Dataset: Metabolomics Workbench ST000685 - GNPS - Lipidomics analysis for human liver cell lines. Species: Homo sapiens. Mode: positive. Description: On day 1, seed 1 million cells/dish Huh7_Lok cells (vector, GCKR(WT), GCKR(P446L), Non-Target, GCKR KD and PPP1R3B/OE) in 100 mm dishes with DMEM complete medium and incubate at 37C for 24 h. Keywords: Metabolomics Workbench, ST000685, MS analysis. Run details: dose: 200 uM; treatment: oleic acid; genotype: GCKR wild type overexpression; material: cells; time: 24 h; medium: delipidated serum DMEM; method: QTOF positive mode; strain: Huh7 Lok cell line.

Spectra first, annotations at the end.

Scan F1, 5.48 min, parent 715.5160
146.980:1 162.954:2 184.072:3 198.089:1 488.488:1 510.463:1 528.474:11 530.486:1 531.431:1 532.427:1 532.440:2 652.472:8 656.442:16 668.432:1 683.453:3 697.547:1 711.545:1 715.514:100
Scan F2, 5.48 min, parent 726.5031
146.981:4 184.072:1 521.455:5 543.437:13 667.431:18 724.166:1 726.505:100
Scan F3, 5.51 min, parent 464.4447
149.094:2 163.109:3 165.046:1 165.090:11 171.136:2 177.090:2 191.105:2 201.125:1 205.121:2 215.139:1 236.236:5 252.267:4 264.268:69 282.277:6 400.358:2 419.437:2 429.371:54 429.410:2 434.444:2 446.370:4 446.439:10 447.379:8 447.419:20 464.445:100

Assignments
F1 (715.5160): No confident match or formula.
F2 (726.5031): [M+Na]+ of PC 30:1, C38H74NO8P. Confidence 0.98.
Fragment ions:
726.505 C38H74NNaO8P+ precursor
667.431 C35H65NaO8P+
146.981 C2H5NaO4P+
F3 (464.4447): Fragments are those of a ceramide. Mass fits Cer 18:1;O2/12:0, C30H59NO3, as [M+H-H2O]+.
Fragment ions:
464.445 C30H58NO2+ precursor
447.419 C30H55O2+
282.277 C18H36NO+
264.268 C18H34N+
252.267 C17H34N+
236.236 C16H30N+
165.090 C10H13O2+
